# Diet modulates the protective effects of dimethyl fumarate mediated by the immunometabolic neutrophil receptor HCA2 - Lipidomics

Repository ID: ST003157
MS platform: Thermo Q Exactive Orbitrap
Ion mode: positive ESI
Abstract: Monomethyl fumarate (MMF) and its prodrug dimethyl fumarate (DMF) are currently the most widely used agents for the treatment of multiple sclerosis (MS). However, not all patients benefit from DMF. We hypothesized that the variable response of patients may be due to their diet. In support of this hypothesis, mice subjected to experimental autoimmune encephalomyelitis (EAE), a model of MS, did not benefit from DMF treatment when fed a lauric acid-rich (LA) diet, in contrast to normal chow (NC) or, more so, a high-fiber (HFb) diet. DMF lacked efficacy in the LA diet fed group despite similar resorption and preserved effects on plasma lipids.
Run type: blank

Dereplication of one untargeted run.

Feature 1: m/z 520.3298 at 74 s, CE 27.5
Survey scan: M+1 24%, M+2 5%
> 89.060; 100 <C4H9O2+ (*CCOCCO)>
> 133.086; 73 <C6H13O3+ (*CCOCCOCCO)>
> 177.113; 18 <C8H17O4+ (*CCOCCOCCOCCO)>
> 87.044; 7 <C4H7O2+>
> 130.087; 4
> 91.952; 3
> 221.140; 3 <C10H21O5+ (*CCOCCOCCOCCOCCO)>
> 131.071; 2 <C6H11O3+>
> 175.096; 1 <C8H15O4+>
> 149.138; 1
Result: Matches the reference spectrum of undecaethylene glycol. Formula C22H46O12, ion [M+NH4]+, structure OCCOCCOCCOCCOCCOCCOCCOCCOCCOCCOCCO. No standard was run, so an isomer is possible.

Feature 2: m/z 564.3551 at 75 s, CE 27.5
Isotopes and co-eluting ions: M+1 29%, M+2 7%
> 89.060; 100 <C4H9O2+>
> 133.086; 67 <C6H13O3+>
> 177.113; 18 <C8H17O4+>
> 87.044; 10 <C4H7O2+>
> 130.086; 4
> 131.071; 3 <C6H11O3+>
> 91.950; 3
> 107.071; 2
> 221.140; 2 <C10H21O5+>
> 73.065; 1 <C4H9O+>
Result: C24H50O13, [M+NH4]+: dodecaethylene glycol or an isomer (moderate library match). C(COCCOCCOCCOCCOCCOCCOCCOCCO)OCCOCCOCCO

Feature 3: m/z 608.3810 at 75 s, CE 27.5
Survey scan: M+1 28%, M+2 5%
> 89.060; 100 <C4H9O2+>
> 133.086; 62 <C6H13O3+>
> 177.113; 12 <C8H17O4+>
> 87.044; 11 <C4H7O2+>
> 131.071; 5
> 130.087; 3
> 73.065; 2 <C4H9O+>
> 175.098; 2
> 91.950; 2
> 221.140; 2 <C10H21O5+>
Result: [M+NH4]+ of C26H54O14. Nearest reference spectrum HO-PEG13-OH, OCCOCCOCCOCCOCCOCCOCCOCCOCCOCCOCCOCCOCCO; the fit is partial, so an isomer is as likely.

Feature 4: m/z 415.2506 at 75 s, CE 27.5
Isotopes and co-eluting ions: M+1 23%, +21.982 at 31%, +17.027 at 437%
> 89.060; 100 <C4H9O2+ (*CCOCCO)>
> 133.086; 55 <C6H13O3+ (*CCOCCOCCO)>
> 177.113; 11 <C8H17O4+ (*CCOCCOCCOCCO)>
> 87.045; 6 <C4H7O2+>
> 130.087; 4
> 228.746; 3
> 162.815; 3
> 96.922; 2
> 83.084; 2
> 380.057; 2
Result: Best structure, with high confidence: Nonaethylene glycol, OCCOCCOCCOCCOCCOCCOCCOCCOCCO (C18H38O10, [M+H]+).
Structure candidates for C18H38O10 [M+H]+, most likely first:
- Nonaethylene glycol, OCCOCCOCCOCCOCCOCCOCCOCCOCCO: 0.92
- something else: 0.08

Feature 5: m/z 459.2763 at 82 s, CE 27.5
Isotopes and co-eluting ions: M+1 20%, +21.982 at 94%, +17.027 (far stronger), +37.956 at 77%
> 89.060; 100 <C4H9O2+ (*CCOCCO)>
> 133.086; 51 <C6H13O3+ (*CCOCCOCCO)>
> 177.113; 12 <C8H17O4+ (*CCOCCOCCOCCO)>
> 91.951; 7
> 87.044; 5 <C4H7O2+>
> 130.088; 5
> 174.120; 3
> 144.814; 3
> 179.781; 3
> 163.061; 3
Result: Best structure, with high confidence: decaethylene glycol, OCCOCCOCCOCCOCCOCCOCCOCCOCCOCCO (C20H42O11, [M+H]+).
Structure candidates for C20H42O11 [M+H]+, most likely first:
- decaethylene glycol, OCCOCCOCCOCCOCCOCCOCCOCCOCCOCCO: 0.90
- something else: 0.10

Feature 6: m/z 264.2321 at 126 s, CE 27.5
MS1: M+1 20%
> 219.175; 100 <C15H23O+>
> 264.233; 42 <C17H30NO+ precursor>
> 91.951; 1
Result: Composition C17H30NO+; not identified further.

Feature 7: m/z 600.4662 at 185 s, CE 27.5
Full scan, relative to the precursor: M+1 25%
> 89.060; 100 <C4H9O2+>
> 133.087; 50 <C6H13O3+>
> 71.086; 26 <C5H11+>
> 57.070; 22 <C4H9+>
> 177.113; 18 <C8H17O4+>
> 85.102; 18 <C6H13+>
> 91.951; 14
> 104.108; 12
> 184.074; 10
> 73.065; 9 <C4H9O+>
Result: Composition C30H66NO10+; not identified further.

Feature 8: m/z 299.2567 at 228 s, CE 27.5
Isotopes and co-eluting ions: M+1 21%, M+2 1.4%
> 299.259; 100 <C18H35O3+ precursor>
> 57.070; 24 <C4H9+>
> 71.086; 22 <C5H11+>
> 85.101; 17 <C6H13+>
> 95.086; 16 <C7H11+>
> 81.070; 9 <C6H9+>
> 109.102; 9 <C8H13+>
> 57.034; 7 <C3H5O+>
> 69.070; 7 <C5H9+>
> 83.086; 6 <C6H11+>
Result: Composition C18H35O3+; not identified further.

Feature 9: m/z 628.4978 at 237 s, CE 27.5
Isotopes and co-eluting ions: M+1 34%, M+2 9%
> 89.060; 100 <C4H9O2+>
> 133.086; 61 <C6H13O3+>
> 71.086; 29 <C5H11+>
> 57.070; 19 <C4H9+>
> 85.101; 16 <C6H13+>
> 177.113; 14 <C8H17O4+>
> 73.065; 8 <C4H9O+>
> 87.044; 8 <C4H7O2+>
> 117.091; 6 <C6H13O2+>
> 91.951; 4
Result: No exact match. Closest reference: Polidocanol, CCCCCCCCCCCCOCCOCCOCCOCCOCCOCCOCCOCCOCCO ([M+NH4]+ 600.4681), shifted by +28.0313 (+C2H4). 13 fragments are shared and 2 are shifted. Likely C32H66O10, observed as [M+NH4]+. Reads as C2H4 more (chain two carbons longer, or two methyls). The scaffold is a hypothesis.

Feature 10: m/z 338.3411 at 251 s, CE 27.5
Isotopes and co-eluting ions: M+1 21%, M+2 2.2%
> 338.342; 100 <C22H44NO+ precursor>
> 83.086; 78 <C6H11+>
> 97.102; 66 <C7H13+>
> 57.070; 53 <C4H9+>
> 149.133; 44 <C11H17+>
> 69.070; 44 <C5H9+>
> 95.086; 43 <C7H11+>
> 135.117; 43 <C10H15+>
> 321.315; 42 <C22H41O+>
> 81.070; 42 <C6H9+>
Result: Level 3: C22H43NO | [M+H]+ | FA 22:1 amide or isomer.

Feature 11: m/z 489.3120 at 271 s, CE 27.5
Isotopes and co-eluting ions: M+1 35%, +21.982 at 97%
> 377.189; 100 <C21H30O4P+>
> 321.126; 30 <C17H22O4P+>
> 433.251; 10 <C25H38O4P+>
> 91.952; 8
> 265.064; 7
> 57.070; 6 <C4H9+>
> 377.238; 4
> 282.929; 3
> 354.671; 3
> 241.002; 3
Result: C29H46O4P+; most likely C29H45O4P as [M+H]+. No structure assigned.
Structure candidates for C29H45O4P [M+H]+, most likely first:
- bis(2,4-ditert-butylphenyl) methyl phosphate, COP(=O)(Oc1ccc(C(C)(C)C)cc1C(C)(C)C)Oc1ccc(C(C)(C)C)cc1C(C)(C)C: 0.30
- Cc1cc(C(C)(C)C)c(OP(=O)(O)Oc2ccc(C(C)(C)C)cc2C(C)(C)C)c(C(C)(C)C)c1 (in silico): 0.08
- something else: 0.62

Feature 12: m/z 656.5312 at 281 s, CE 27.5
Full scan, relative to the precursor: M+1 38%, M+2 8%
> 89.060; 100
> 133.087; 42
> 91.954; 23
> 57.070; 21 <C4H9+>
> 71.086; 20 <C5H11+>
> 85.102; 19 <C6H13+>
> 523.690; 14
> 153.128; 11 <C10H17O+>
> 68.099; 11
> 162.021; 10
Result: C34H74NO10+; most likely C34H70O10 as [M+NH4]+. No structure assigned.
Structure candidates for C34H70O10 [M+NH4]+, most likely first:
- CCCCCCCCCCCCCCCCOCCOCCOCCOCCOCCOCCOCCOCCOCCO: 0.51
- something else: 0.49
